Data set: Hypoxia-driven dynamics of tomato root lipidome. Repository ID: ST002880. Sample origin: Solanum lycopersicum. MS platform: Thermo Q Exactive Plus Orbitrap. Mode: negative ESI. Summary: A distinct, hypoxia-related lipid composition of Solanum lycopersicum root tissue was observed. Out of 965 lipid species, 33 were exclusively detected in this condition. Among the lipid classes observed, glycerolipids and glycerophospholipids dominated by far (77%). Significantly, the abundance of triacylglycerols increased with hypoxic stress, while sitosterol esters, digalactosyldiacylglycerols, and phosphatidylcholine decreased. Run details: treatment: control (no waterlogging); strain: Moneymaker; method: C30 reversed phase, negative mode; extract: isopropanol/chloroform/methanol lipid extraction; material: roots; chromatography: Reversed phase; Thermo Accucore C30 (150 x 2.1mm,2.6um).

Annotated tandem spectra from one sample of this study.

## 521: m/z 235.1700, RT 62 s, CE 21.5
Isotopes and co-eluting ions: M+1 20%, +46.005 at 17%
(220.1463 | 100)[C14H20O2-•] (235.1699 | 47)[precursor] (178.0988 | 5) (191.1072 | 3) (99.9244 | 3) (207.9465 | 2) (220.1684 | 2) (220.0355 | 2)
Call: C15H23O2-; most likely C15H24O2 as [M-H]-. No structure assigned. Estimated probability 0.99.
Possible structures for C15H24O2 [M-H]- (probability): 2,6-di-tert-butyl-4-methoxyphenol, COc1cc(C(C)(C)C)c(O)c(C(C)(C)C)c1: 22%; 2,3-dibutyl-4-methoxyphenol, CCCCc1c(O)ccc(OC)c1CCCC: 12%; 2,5-dibutyl-4-methoxyphenol, CCCCc1cc(OC)c(CCCC)cc1O: 9%; 2,5-Di-tert-butyl-4-methoxyphenol, COc1cc(C(C)(C)C)c(O)cc1C(C)(C)C: 9%; none of these: 48%

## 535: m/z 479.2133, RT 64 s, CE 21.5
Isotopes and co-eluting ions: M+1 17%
(433.2074 | 100)[C20H33O10- (loss of CH2O2)] (149.0444 | 24) (89.0229 | 17) (158.9744 | 16) (301.1655 | 12)[C15H25O6- (loss of C6H10O6)] (101.0229 | 10) (112.9844 | 8) (71.0124 | 7) (115.9192 | 6) (131.0336 | 6) (59.0123 | 5) (113.0229 | 4) (271.1886 | 4) (479.2085 | 4)[precursor] (166.8266 | 3) (459.9385 | 3) (314.6595 | 3) (142.1285 | 3) (191.0546 | 3) (119.0329 | 3)
Call: The ion is C21H35O12-. Estimated probability 1.00.

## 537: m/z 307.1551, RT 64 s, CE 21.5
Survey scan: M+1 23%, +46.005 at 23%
(307.1559 | 100)[precursor] (219.1749 | 81)[C15H23O- (loss of C2O4)] (235.1696 | 35)[C15H23O2- (loss of C2O3)] (112.9841 | 32) (220.1462 | 28)[C14H20O2-•] (263.1657 | 21)[C16H23O3- (loss of CO2)] (235.1334 | 16)[C14H19O3- (loss of C3H4O2)] (289.1801 | 16) (158.9751 | 7) (159.1378 | 6) (121.0275 | 6) (59.0123 | 6) (221.2011 | 6) (121.8523 | 5)
Call: The ion is C17H23O5-. Estimated probability 0.94.

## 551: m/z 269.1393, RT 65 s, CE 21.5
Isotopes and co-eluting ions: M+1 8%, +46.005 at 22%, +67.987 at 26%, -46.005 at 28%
(225.1490 | 100)[C13H21O3- (loss of CO2)] (72.9915 | 54) (70.9232 | 38) (223.1331 | 19)[C13H19O3- (loss of CH2O2)] (207.1381 | 17)[C13H19O2- (loss of CH2O3)] (129.0545 | 16) (251.1646 | 13) (181.1590 | 11)[C12H21O- (loss of C2O4)] (195.1381 | 10)[C12H19O2- (loss of C2H2O3)] (99.9250 | 7) (131.8385 | 6) (225.0236 | 6)
Call: The ion is C14H21O5-. Estimated probability 0.99.

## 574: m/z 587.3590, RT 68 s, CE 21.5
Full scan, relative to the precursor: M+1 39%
(293.1758 | 100)[C17H25O4-] (236.1049 | 37)[C13H16O4-•] (221.1539 | 17)[C14H21O2-] (71.0122 | 3)
Call: Ion formula probably C34H51O8-. Estimated probability 0.77.

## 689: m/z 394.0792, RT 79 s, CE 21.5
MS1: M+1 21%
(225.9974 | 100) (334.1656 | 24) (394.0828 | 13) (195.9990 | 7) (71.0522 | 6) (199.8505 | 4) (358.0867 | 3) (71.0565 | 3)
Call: C18H12N5O6-; most likely C18H13N5O6 as [M-H]-. No structure assigned. Estimated probability 0.91.
Possible structures for C18H13N5O6 [M-H]- (probability): 1,1-Diphenyl-2-picrylhydrazine, O=[N+]([O-])c1cc([N+](=O)[O-])c(NN(c2ccccc2)c2ccccc2)c([N+](=O)[O-])c1: 48%; 1-(2-phenylphenyl)-2-(2,4,6-trinitrophenyl)hydrazine, O=[N+]([O-])c1cc([N+](=O)[O-])c(NNc2ccccc2-c2ccccc2)c([N+](=O)[O-])c1: 13%; none of these: 39%

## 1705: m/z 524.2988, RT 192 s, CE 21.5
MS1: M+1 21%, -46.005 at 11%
(524.2986 | 100)[precursor] (255.2326 | 65)[C16H31O2-] (478.2554 | 8) (442.7946 | 6) (357.7282 | 6) (268.0592 | 5)[C8H15NO7P-] (109.9111 | 4)
Call: The ion is C24H47NO9P-. Likely class: Glycerophospholipids. Estimated probability 0.95.

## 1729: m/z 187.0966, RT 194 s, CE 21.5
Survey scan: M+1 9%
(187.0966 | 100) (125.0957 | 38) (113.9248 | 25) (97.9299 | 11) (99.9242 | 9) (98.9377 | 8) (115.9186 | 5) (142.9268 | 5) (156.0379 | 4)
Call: No confident match or formula.

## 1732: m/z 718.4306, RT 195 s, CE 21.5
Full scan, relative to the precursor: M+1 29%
(658.4092 | 100)[C34H61NO9P- (loss of C2H4O2)] (279.2328 | 74)[C18H31O2-] (171.1017 | 66)[C9H15O3-] (396.1818 | 6) (334.8722 | 5) (504.3072 | 5) (380.0338 | 5) (225.2121 | 4) (339.1820 | 4) (53.0762 | 4) (211.8430 | 4)
Call: The ion is C36H65NO11P-. Likely class: Glycerophospholipids. Estimated probability 0.99.

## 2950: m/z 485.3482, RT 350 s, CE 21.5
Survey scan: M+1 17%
(485.3505 | 100)[precursor] (229.1079 | 88)[C11H17O5-] (247.1191 | 74)[C11H19O6-] (255.2336 | 68)[C16H31O2-] (111.0802 | 65) (173.0821 | 28)[C8H13O4-] (477.0778 | 21) (188.1986 | 19) (328.2687 | 19) (445.8756 | 18)
Call: C27H49O7-; most likely C27H50O7 as [M-H]-. No structure assigned. Likely class: Glycerolipids. Estimated probability 0.97.

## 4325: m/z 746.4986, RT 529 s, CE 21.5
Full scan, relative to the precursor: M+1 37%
(293.2125 | 100)[C18H29O3-] (255.2328 | 33)[C16H31O2-] (452.2771 | 7)[C21H43NO7P-] (728.4873 | 6)[C39H71NO9P- (loss of H2O)] (746.5089 | 4) (138.9979 | 3) (114.8729 | 3) (146.9267 | 3) (316.2910 | 3) (551.0288 | 3)
Call: [M-H]- of PE 34:2;O2, C39H74NO10P. Estimated probability 0.98.

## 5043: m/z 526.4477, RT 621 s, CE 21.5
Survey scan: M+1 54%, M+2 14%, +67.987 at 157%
(480.4419 | 100)[C30H58NO3- (loss of CH2O2)] (504.1715 | 17) (515.3441 | 16) (221.9312 | 15) (309.1180 | 14) (102.0454 | 14)
Call: The ion is C31H60NO5-. Estimated probability 0.96.

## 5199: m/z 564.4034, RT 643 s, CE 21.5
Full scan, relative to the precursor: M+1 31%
(564.4032 | 100)[precursor] (367.3579 | 74)[C24H47O2- (loss of C5H12NO5P)] (196.0374 | 6)[C5H11NO5P-] (214.0475 | 2) (70.9330 | 2)
Call: LPE 24:0, C29H60NO7P, [M-H]-; lysophosphatidylethanolamine by its class-specific fragments.

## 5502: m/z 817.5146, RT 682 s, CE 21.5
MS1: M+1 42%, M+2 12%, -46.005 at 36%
(817.5146 | 100)[precursor] (219.1045 | 3) (70.9259 | 2) (495.8649 | 2) (187.8323 | 1) (70.9220 | 1) (225.0065 | 1)[C6H9O7S-] (83.0072 | 1)
Call: Lipid: SQDG 34:2 (C43H78O12S, [M-H]-).

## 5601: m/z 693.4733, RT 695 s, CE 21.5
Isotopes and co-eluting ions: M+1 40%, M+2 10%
(693.4698 | 100)[precursor] (227.2010 | 38)[C14H27O2-] (255.2325 | 20)[C16H31O2-] (279.2328 | 20)[C18H31O2-] (277.2163 | 15)[C18H29O2-] (152.9947 | 14)[C3H6O5P-] (415.2249 | 11) (413.2059 | 10) (431.2194 | 6) (639.8433 | 5) (399.8358 | 5) (230.0287 | 5)
Call: Head-group and chain ions give phosphatidylglycerol (or its isomer BMP): PG 14:0_16:0, C36H71O10P, [M-H]-.

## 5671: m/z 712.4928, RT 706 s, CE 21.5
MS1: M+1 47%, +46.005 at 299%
(279.2329 | 100)[C18H31O2-] (253.2174 | 45)[C16H29O2-] (712.4915 | 41)[precursor] (450.2606 | 9) (277.2172 | 7)[C18H29O2-] (373.4409 | 5) (526.0984 | 4) (199.8736 | 4) (372.1456 | 4) (106.0445 | 4) (382.3821 | 4) (68.0447 | 4) (61.9052 | 3) (55.9584 | 3)
Call: C39H71NO8P-; most likely C39H72NO8P as [M-H]-. No structure assigned. Likely class: Glycerophospholipids. Estimated probability 0.97.

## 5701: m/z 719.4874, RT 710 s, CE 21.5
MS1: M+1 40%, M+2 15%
(719.4871 | 100)[precursor] (253.2173 | 55)[C16H29O2-] (255.2325 | 20)[C16H31O2-] (79.9451 | 6) (152.9941 | 6) (391.2246 | 6)[C19H36O6P-] (483.2689 | 4) (189.0986 | 2) (67.8798 | 2)
Call: C38H72O10P-; most likely C38H73O10P as [M-H]-. No structure assigned. Likely class: Glycerophospholipids. Estimated probability 0.97.

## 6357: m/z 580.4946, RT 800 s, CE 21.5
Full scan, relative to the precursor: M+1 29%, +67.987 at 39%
(534.4880 | 100)[C34H64NO3- (loss of CH2O2)] (337.2284 | 19) (60.9013 | 15) (183.8298 | 14)
Call: The ion is C35H66NO5-. Estimated probability 0.93.

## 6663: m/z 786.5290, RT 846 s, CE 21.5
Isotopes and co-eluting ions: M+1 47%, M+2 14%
(699.4965 | 100)[C39H72O8P- (loss of C3H5NO2)] (419.2567 | 58)[C21H40O6P-] (786.5284 | 30)[precursor] (437.2666 | 22)[C21H42O7P-] (283.2638 | 18)[C18H35O2-] (415.2269 | 15)[C28H31O3-] (152.9947 | 11)[C3H6O5P-] (279.2327 | 11)[C18H31O2-] (78.9575 | 8) (219.1442 | 2)
Call: C42H77NO10P-; most likely C42H78NO10P as [M-H]-. No structure assigned. Likely class: Glycerophospholipids. Estimated probability 1.00.

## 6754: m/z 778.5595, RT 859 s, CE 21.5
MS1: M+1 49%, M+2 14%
(718.5389 | 100)[C39H77NO8P- (loss of C2H4O2)] (255.2327 | 96)[C16H31O2-] (475.8706 | 5) (557.0528 | 5) (132.1079 | 4) (247.9200 | 4) (65.8944 | 4) (202.2388 | 4) (151.0463 | 4)
Call: Fragments are those of a phosphatidylcholine. Mass fits PC 16:0_16:0, C40H80NO8P, as [M+HCOO]-.

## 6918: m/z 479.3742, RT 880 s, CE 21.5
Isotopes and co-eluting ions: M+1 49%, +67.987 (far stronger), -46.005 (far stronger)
(433.3679 | 100)[C28H49O3- (loss of CH2O2)] (123.0966 | 12) (204.1797 | 12) (99.1097 | 12)
Call: The ion is C29H51O5-. Estimated probability 0.92.

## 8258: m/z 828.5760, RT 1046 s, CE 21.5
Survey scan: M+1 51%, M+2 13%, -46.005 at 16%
(741.5430 | 100)[C42H78O8P- (loss of C3H5NO2)] (461.3035 | 55)[C24H46O6P-] (828.5765 | 35)[precursor] (70.0961 | 24) (325.3114 | 20)[C21H41O2-] (479.3130 | 16)[C24H48O7P-] (415.2246 | 15)[C21H36O6P-] (279.2334 | 12)[C18H31O2-] (152.9948 | 10)[C3H6O5P-] (78.9575 | 7) (684.7695 | 3) (752.2662 | 3) (309.8413 | 2) (790.7537 | 2)
Call: phosphatidylserine; PS 18:2_21:0; C45H84NO10P; [M-H]-.

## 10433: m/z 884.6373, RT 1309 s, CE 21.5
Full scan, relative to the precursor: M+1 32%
(797.6062 | 100)[C46H86O8P- (loss of C3H5NO2)] (517.3665 | 59)[C28H54O6P-] (884.6391 | 35)[precursor] (381.3720 | 19) (415.2265 | 17)[C28H31O3-] (535.3773 | 14)[C28H56O7P-] (279.2342 | 13) (408.1983 | 8) (648.9540 | 8) (692.0008 | 8) (573.9624 | 7) (79.1150 | 7) (68.9669 | 7) (118.8853 | 7)
Call: C49H91NO10P-; most likely C49H92NO10P as [M-H]-. No structure assigned. Likely class: Glycerophospholipids. Estimated probability 0.95.
